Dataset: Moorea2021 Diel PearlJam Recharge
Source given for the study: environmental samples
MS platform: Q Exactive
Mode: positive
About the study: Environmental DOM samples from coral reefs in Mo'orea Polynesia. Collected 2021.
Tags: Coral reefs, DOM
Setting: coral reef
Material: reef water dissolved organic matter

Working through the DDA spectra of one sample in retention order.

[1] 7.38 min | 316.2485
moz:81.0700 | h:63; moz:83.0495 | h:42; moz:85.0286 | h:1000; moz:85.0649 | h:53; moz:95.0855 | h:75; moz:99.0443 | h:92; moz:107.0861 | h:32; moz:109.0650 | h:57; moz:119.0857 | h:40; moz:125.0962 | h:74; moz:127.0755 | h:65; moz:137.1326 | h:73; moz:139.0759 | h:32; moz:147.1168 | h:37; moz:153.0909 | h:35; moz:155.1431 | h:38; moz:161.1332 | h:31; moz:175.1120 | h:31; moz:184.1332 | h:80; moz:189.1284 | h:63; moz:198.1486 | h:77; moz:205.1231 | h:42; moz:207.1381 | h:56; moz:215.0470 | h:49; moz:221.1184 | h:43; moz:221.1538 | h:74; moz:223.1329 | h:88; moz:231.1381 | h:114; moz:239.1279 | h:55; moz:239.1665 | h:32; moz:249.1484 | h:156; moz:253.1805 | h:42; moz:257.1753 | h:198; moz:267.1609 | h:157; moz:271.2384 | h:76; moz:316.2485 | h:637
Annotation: Composition C17H34NO4+; not identified further.
Annotated peaks: 81.0700: C6H9+; 83.0495: C5H7O+; 85.0286: C4H5O2+; 85.0649: C5H9O+; 95.0855: C7H11+; 99.0443: C5H7O2+; 109.0650: C7H9O+; 125.0962: C8H13O+; 127.0755: C7H11O2+; 137.1326: C10H17+; 184.1332: C10H18NO2+; 198.1486: C11H20NO2+; 221.1538: C14H21O2+ (C3H13NO2 lost); 253.1805: C15H25O3+ (C2H9NO lost); 257.1753: C14H25O4+ (C3H9N lost); 316.2485: precursor

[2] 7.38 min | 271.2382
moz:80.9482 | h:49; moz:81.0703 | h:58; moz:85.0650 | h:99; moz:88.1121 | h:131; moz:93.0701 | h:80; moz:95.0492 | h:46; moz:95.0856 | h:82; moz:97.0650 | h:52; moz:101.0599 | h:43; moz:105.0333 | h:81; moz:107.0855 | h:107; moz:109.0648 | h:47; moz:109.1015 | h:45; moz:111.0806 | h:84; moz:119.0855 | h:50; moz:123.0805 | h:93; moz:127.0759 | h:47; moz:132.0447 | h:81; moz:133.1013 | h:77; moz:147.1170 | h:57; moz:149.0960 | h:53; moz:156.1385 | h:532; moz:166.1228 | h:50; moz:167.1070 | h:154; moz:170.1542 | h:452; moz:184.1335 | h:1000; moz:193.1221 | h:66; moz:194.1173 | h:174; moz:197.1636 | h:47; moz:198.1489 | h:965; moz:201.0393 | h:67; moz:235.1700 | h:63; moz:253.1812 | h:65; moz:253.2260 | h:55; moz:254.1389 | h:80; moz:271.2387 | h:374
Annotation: C15H31N2O2+; most likely C15H30N2O2 as [M+H]+. No structure assigned.
Annotated peaks: 81.0703: C6H9+; 85.0650: C5H9O+; 88.1121: C5H14N+; 93.0701: C7H9+; 95.0492: C6H7O+; 95.0856: C7H11+; 97.0650: C6H9O+; 101.0599: C5H9O2+; 105.0333: C7H5O+; 107.0855: C8H11+; 109.0648: C7H9O+; 109.1015: C8H13+; 111.0806: C7H11O+; 119.0855: C9H11+; 123.0805: C8H11O+; 127.0759: C7H11O2+; 133.1013: C10H13+; 147.1170: C11H15+; 149.0960: C10H13O+; 156.1385: C9H18NO+; 170.1542: C10H20NO+; 184.1335: C10H18NO2+ (C5H13N lost); 198.1489: C11H20NO2+ (C4H11N lost); 271.2387: precursor

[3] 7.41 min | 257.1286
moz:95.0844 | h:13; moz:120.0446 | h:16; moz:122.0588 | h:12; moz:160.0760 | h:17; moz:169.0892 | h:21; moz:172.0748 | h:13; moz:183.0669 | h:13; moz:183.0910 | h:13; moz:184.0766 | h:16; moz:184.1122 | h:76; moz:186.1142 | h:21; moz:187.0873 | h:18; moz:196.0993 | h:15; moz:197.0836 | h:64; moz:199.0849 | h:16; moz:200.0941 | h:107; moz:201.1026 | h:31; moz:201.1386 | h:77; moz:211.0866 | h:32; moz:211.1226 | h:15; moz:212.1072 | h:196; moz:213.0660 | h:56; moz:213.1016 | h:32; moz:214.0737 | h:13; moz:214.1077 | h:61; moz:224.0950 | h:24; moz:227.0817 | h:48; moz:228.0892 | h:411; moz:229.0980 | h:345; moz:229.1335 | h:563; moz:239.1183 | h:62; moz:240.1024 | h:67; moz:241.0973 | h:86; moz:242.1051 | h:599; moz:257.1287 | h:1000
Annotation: Composition C15H17N2O2+; not identified further.
Annotated peaks: 184.1122: C13H14N+ (C2H3NO2 lost); 197.0836: C13H11NO+•; 200.0941: C12H12N2O+•; 201.1026: C12H13N2O+ (C3H4O lost); 201.1386: C13H17N2+ (C2O2 lost); 211.0866: C13H11N2O+ (C2H6O lost); 212.1072: C14H14NO+ (CH3NO lost); 213.0660: C12H9N2O2+ (C3H8 lost); 213.1016: C13H13N2O+ (C2H4O lost); 227.0817: C13H11N2O2+ (C2H6 lost); 228.0892: C13H12N2O2+•; 229.0980: C13H13N2O2+ (C2H4 lost); 229.1335: C14H17N2O+ (CO lost); 239.1183: C15H15N2O+ (H2O lost); 240.1024: C15H14NO2+ (NH3 lost); 241.0973: C14H13N2O2+ (CH4 lost); 242.1051: C14H14N2O2+•; 257.1287: precursor

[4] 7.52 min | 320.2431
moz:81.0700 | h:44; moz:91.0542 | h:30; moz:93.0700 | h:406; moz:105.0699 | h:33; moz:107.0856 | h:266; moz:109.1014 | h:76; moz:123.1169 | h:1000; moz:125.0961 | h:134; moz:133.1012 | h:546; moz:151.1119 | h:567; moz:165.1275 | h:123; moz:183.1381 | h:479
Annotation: Composition C16H34NO5+; not identified further.
Annotated peaks: 81.0700: C6H9+; 93.0700: C7H9+; 107.0856: C8H11+; 109.1014: C8H13+; 123.1169: C9H15+; 125.0961: C8H13O+; 133.1012: C10H13+; 151.1119: C10H15O+; 165.1275: C11H17O+

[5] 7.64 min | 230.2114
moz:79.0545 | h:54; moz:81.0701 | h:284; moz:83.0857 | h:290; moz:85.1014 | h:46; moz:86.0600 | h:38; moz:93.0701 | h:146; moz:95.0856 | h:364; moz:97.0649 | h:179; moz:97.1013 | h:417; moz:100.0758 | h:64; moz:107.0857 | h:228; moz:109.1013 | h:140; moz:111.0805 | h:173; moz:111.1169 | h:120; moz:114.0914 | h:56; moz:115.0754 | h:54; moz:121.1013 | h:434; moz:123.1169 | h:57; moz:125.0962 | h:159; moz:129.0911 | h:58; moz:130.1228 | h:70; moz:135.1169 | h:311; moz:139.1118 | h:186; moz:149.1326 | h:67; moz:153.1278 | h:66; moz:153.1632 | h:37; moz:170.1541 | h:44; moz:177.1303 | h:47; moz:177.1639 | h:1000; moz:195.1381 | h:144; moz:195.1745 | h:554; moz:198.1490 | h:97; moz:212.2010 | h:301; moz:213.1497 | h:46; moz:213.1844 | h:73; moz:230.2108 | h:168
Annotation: Composition C13H28NO2+; not identified further. Likely class: Fatty Acyls.
Annotated peaks: 79.0545: C6H7+; 81.0701: C6H9+; 83.0857: C6H11+; 85.1014: C6H13+; 93.0701: C7H9+; 95.0856: C7H11+; 97.0649: C6H9O+; 97.1013: C7H13+; 100.0758: C5H10NO+; 107.0857: C8H11+; 109.1013: C8H13+; 111.0805: C7H11O+; 111.1169: C8H15+; 114.0914: C6H12NO+; 115.0754: C6H11O2+; 121.1013: C9H13+; 123.1169: C9H15+; 125.0962: C8H13O+; 129.0911: C7H13O2+; 130.1228: C7H16NO+; 135.1169: C10H15+ (C3H13NO2 lost); 149.1326: C11H17+ (C2H11NO2 lost); 153.1278: C10H17O+ (C3H11NO lost); 170.1541: C10H20NO+ (C3H8O lost); 177.1639: C13H21+ (2 H2O + NH3 lost); 195.1745: C13H23O+ (H2O + NH3 lost); 212.2010: C13H26NO+ (H2O lost); 213.1844: C13H25O2+ (NH3 lost); 230.2108: precursor

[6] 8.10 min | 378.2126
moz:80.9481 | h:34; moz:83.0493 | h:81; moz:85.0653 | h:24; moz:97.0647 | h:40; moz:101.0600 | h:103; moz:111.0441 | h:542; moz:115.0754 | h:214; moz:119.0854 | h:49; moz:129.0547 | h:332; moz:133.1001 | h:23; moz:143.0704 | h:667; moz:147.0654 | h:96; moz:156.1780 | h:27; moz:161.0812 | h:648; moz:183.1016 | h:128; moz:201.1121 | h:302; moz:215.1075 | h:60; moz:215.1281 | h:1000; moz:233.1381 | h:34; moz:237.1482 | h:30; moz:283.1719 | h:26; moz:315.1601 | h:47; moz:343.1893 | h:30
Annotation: C17H32NO8+; most likely C17H28O8 as [M+NH4]+. No structure assigned. Likely class: Carboxylic acids and derivatives.
Annotated peaks: 83.0493: C5H7O+; 97.0647: C6H9O+; 101.0600: C5H9O2+; 111.0441: C6H7O2+; 115.0754: C6H11O2+; 119.0854: C9H11+; 129.0547: C6H9O3+; 143.0704: C7H11O3+; 147.0654: C6H11O4+; 161.0812: C7H13O4+; 183.1016: C10H15O3+; 201.1121: C10H17O4+; 215.1075: C14H15O2+; 215.1281: C11H19O4+
Chance of each structure for C17H28O8 [M+NH4]+: COC(=O)CCCCC(=O)OCCCCOC(=O)CCCCC(=O)O (in silico) 7%; O=C(O)CCCCCC(=O)OCCCCOC(=O)CCCCC(=O)O (in silico) 4%; none of these 89%

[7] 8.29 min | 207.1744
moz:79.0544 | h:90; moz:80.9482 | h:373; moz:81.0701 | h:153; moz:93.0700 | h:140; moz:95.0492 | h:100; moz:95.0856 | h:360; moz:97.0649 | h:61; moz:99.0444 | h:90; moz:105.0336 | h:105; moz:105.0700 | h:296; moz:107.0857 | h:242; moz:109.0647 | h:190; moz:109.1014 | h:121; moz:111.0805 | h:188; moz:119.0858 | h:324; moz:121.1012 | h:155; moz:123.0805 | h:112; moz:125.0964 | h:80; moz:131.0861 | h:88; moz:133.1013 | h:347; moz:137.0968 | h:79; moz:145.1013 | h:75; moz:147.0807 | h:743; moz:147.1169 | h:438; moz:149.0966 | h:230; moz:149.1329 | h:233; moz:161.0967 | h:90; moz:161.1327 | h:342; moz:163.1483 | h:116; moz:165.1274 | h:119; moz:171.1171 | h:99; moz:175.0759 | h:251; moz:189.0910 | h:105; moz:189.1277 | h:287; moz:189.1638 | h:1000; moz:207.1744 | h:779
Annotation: Composition C14H23O+; not identified further.
Annotated peaks: 79.0544: C6H7+; 81.0701: C6H9+; 93.0700: C7H9+; 95.0492: C6H7O+; 95.0856: C7H11+; 97.0649: C6H9O+; 105.0700: C8H9+; 107.0857: C8H11+; 109.0647: C7H9O+ (C7H14 lost); 109.1014: C8H13+ (C6H10O lost); 111.0805: C7H11O+ (C7H12 lost); 119.0858: C9H11+ (C5H12O lost); 121.1012: C9H13+ (C5H10O lost); 123.0805: C8H11O+ (C6H12 lost); 125.0964: C8H13O+ (C6H10 lost); 133.1013: C10H13+ (C4H10O lost); 137.0968: C9H13O+ (C5H10 lost); 145.1013: C11H13+ (C3H10O lost); 147.1169: C11H15+ (C3H8O lost); 149.0966: C10H13O+ (C4H10 lost); 149.1329: C11H17+ (C3H6O lost); 161.1327: C12H17+ (C2H6O lost); 163.1483: C12H19+ (C2H4O lost); 165.1274: C11H17O+ (C3H6 lost); 189.1638: C14H21+ (H2O lost); 207.1744: precursor

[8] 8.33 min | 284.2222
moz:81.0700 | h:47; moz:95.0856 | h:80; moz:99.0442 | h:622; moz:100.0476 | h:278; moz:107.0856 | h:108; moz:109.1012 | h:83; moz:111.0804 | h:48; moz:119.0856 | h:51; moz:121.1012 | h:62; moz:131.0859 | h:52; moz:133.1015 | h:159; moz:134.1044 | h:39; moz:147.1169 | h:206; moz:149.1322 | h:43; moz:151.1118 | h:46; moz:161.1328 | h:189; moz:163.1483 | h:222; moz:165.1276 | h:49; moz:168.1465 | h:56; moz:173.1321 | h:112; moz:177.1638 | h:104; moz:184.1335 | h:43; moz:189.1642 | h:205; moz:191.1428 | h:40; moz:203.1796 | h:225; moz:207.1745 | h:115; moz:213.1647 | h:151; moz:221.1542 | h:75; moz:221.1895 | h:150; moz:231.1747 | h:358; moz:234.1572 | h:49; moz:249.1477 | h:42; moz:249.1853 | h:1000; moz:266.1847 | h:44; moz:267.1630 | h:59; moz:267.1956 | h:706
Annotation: Composition C16H30NO3+; not identified further.
Annotated peaks: 81.0700: C6H9+; 95.0856: C7H11+; 99.0442: C5H7O2+; 107.0856: C8H11+; 109.1012: C8H13+; 111.0804: C7H11O+; 119.0856: C9H11+; 121.1012: C9H13+; 131.0859: C10H11+; 133.1015: C10H13+; 147.1169: C11H15+; 149.1322: C11H17+; 151.1118: C10H15O+; 163.1483: C12H19+; 165.1276: C11H17O+; 173.1321: C13H17+; 177.1638: C13H21+; 184.1335: C10H18NO2+; 189.1642: C14H21+ (C2H9NO3 lost); 203.1796: C15H23+ (CH7NO3 lost); 207.1745: C14H23O+ (C2H7NO2 lost); 213.1647: C16H21+ (H9NO3 lost); 221.1542: C14H21O2+ (C2H9NO lost); 221.1895: C15H25O+ (CH5NO2 lost); 231.1747: C16H23O+ (2 H2O + NH3 lost); 249.1853: C16H25O2+ (H2O + NH3 lost); 267.1956: C16H27O3+ (NH3 lost)

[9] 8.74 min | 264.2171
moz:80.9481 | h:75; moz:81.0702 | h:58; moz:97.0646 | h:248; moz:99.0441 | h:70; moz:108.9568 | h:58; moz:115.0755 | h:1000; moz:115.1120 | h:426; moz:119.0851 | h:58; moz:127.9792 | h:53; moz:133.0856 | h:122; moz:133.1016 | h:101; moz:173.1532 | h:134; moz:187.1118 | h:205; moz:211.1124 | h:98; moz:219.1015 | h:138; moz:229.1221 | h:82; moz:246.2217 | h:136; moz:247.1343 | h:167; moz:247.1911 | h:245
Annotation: C13H30NO4+; most likely C13H26O4 as [M+NH4]+. No structure assigned.
Annotated peaks: 81.0702: C6H9+; 97.0646: C6H9O+; 99.0441: C5H7O2+; 115.0755: C6H11O2+; 115.1120: C7H15O+; 119.0851: C9H11+; 133.0856: C6H13O3+; 133.1016: C10H13+; 173.1532: C10H21O2+ (C3H9NO2 lost); 247.1911: C13H27O4+ (NH3 lost)

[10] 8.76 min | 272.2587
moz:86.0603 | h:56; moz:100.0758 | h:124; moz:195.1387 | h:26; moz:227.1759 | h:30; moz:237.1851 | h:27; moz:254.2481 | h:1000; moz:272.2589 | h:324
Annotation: C16H34NO2+; most likely C16H33NO2 as [M+H]+. No structure assigned.
Annotated peaks: 86.0603: C4H8NO+; 100.0758: C5H10NO+; 254.2481: C16H32NO+ (H2O lost); 272.2589: precursor
Chance of each structure for C16H33NO2 [M+H]+: CCCCCCCCCCCCN1CCOC(O)C1 (in silico) 11%; none of these 89%

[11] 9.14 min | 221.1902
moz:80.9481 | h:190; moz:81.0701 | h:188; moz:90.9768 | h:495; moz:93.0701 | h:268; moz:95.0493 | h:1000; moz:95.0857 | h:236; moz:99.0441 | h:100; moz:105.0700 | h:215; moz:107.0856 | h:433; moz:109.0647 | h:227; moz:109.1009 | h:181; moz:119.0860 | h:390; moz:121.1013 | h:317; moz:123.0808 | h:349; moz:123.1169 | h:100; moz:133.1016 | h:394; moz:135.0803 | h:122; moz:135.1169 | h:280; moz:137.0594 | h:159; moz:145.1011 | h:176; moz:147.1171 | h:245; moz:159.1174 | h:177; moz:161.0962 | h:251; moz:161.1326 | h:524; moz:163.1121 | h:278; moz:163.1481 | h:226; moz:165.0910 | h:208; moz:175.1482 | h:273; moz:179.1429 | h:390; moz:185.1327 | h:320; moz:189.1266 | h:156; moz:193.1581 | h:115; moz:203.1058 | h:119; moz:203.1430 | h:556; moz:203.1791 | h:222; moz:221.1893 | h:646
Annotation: Composition C15H25O+; not identified further.
Annotated peaks: 81.0701: C6H9+; 93.0701: C7H9+; 95.0493: C6H7O+; 95.0857: C7H11+; 105.0700: C8H9+; 107.0856: C8H11+; 109.0647: C7H9O+; 109.1009: C8H13+; 119.0860: C9H11+; 121.1013: C9H13+; 123.0808: C8H11O+ (C7H14 lost); 123.1169: C9H15+ (C6H10O lost); 133.1016: C10H13+ (C5H12O lost); 135.0803: C9H11O+ (C6H14 lost); 135.1169: C10H15+ (C5H10O lost); 147.1171: C11H15+ (C4H10O lost); 159.1174: C12H15+ (C3H10O lost); 161.1326: C12H17+ (C3H8O lost); 163.1121: C11H15O+ (C4H10 lost); 163.1481: C12H19+ (C3H6O lost); 175.1482: C13H19+ (C2H6O lost); 179.1429: C12H19O+ (C3H6 lost); 193.1581: C13H21O+ (C2H4 lost); 203.1791: C15H23+ (H2O lost); 221.1893: precursor

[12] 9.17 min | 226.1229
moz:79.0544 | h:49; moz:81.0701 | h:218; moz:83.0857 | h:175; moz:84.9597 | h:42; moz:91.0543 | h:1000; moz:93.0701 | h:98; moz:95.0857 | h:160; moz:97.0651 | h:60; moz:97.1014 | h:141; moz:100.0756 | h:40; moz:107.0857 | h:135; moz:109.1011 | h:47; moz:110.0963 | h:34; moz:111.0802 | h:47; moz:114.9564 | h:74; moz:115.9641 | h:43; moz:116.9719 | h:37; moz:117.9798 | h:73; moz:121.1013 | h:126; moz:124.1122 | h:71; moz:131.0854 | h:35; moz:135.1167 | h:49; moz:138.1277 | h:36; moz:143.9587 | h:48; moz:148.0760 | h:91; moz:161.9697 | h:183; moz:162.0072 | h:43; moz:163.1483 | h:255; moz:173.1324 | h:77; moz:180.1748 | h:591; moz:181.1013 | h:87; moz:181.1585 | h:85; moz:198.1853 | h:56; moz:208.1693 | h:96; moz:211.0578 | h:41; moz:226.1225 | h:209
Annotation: Composition C15H16NO+; not identified further.
Annotated peaks: 79.0544: C6H7+; 81.0701: C6H9+; 83.0857: C6H11+; 91.0543: C7H7+; 93.0701: C7H9+; 95.0857: C7H11+; 97.0651: C6H9O+; 107.0857: C8H11+; 111.0802: C7H11O+; 121.1013: C9H13+; 148.0760: C9H10NO+ (C6H6 lost); 181.1013: C14H13+ (CH3NO lost); 226.1225: precursor

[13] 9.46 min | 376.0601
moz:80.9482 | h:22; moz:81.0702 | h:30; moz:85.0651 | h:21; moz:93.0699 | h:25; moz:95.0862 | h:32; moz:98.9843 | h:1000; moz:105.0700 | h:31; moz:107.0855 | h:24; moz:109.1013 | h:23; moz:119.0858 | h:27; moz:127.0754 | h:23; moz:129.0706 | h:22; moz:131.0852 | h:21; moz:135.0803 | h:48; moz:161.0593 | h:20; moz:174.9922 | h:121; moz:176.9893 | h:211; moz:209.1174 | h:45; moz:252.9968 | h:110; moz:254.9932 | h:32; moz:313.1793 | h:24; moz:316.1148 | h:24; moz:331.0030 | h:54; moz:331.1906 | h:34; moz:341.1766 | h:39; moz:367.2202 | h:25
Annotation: No annotation.

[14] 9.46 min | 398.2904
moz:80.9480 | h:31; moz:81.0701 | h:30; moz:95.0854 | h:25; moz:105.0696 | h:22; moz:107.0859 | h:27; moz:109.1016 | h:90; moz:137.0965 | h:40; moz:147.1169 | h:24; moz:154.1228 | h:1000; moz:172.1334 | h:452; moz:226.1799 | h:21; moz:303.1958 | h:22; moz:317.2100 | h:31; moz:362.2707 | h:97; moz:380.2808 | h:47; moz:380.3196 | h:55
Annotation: C22H40NO5+; most likely C22H39NO5 as [M+H]+. No structure assigned. Likely class: Fatty Acyls.
Annotated peaks: 109.1016: C8H13+; 137.0965: C9H13O+; 154.1228: C9H16NO+; 172.1334: C9H18NO2+; 380.2808: C22H38NO4+ (H2O lost)
Chance of each structure for C22H39NO5 [M+H]+: O=C(O)CCCCCCCCCCCC(=O)NCC1(CC(=O)O)CCCCC1 (in silico) 10%; none of these 90%

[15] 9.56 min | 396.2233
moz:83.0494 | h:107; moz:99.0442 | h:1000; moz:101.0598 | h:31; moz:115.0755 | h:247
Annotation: C17H34NO9+; most likely C17H30O9 as [M+NH4]+. No structure assigned.
Annotated peaks: 83.0494: C5H7O+; 99.0442: C5H7O2+; 115.0755: C6H11O2+

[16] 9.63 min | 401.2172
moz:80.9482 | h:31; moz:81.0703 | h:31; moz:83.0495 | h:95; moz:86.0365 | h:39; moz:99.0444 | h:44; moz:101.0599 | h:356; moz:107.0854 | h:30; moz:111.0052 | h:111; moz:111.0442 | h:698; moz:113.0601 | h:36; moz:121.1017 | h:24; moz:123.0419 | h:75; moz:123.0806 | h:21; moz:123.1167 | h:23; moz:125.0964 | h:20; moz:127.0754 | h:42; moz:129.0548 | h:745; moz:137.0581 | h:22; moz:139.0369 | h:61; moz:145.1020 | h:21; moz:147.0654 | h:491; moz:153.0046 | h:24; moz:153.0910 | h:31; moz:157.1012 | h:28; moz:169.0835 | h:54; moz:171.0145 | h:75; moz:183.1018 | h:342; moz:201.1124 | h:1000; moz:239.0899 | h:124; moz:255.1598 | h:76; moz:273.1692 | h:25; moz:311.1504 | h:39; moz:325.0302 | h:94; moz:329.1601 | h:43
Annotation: Composition C20H33O8+; not identified further. Likely class: Carboxylic acids and derivatives.
Annotated peaks: 83.0495: C5H7O+; 99.0444: C5H7O2+; 101.0599: C5H9O2+; 111.0442: C6H7O2+; 127.0754: C7H11O2+; 129.0548: C6H9O3+; 147.0654: C6H11O4+; 171.0145: C3H7O8+; 183.1018: C10H15O3+; 201.1124: C10H17O4+; 255.1598: C14H23O4+; 329.1601: C16H25O7+ (C4H8O lost)

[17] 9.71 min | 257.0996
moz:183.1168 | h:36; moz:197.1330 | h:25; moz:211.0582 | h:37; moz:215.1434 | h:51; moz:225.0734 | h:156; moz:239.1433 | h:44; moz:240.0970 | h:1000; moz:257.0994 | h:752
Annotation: Composition C16H17OS+; not identified further.
Annotated peaks: 225.0734: C15H13S+ (CH4O lost); 240.0970: C16H16S+•; 257.0994: precursor

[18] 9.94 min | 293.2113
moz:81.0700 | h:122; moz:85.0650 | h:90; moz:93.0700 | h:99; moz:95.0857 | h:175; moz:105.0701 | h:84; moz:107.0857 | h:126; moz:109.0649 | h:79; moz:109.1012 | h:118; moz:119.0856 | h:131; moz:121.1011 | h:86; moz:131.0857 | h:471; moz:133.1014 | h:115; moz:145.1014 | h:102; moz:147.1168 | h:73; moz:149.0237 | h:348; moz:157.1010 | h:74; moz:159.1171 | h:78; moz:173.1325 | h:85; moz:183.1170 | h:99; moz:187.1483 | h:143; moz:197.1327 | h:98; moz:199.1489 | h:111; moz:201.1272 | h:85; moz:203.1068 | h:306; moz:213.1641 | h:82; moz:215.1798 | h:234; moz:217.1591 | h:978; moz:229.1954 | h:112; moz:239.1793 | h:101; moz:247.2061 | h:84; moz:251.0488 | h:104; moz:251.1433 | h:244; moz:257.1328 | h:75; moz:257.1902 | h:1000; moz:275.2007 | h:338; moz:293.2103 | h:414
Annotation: Composition C18H29O3+; not identified further.
Annotated peaks: 81.0700: C6H9+; 85.0650: C5H9O+; 93.0700: C7H9+; 95.0857: C7H11+; 105.0701: C8H9+; 107.0857: C8H11+; 109.0649: C7H9O+; 109.1012: C8H13+; 119.0856: C9H11+; 121.1011: C9H13+; 131.0857: C10H11+; 133.1014: C10H13+; 145.1014: C11H13+; 147.1168: C11H15+; 157.1010: C12H13+; 159.1171: C12H15+; 173.1325: C13H17+; 187.1483: C14H19+; 197.1327: C15H17+ (C3H12O3 lost); 199.1489: C15H19+ (C3H10O3 lost); 213.1641: C16H21+ (C2H8O3 lost); 215.1798: C16H23+ (C2H6O3 lost); 217.1591: C15H21O+ (C3H8O2 lost); 229.1954: C17H25+ (CH2O2 + H2O lost); 239.1793: C18H23+ (3 H2O lost); 247.2061: C17H27O+ (CH2O2 lost); 257.1902: C18H25O+ (2 H2O lost); 275.2007: C18H27O2+ (H2O lost); 293.2103: precursor
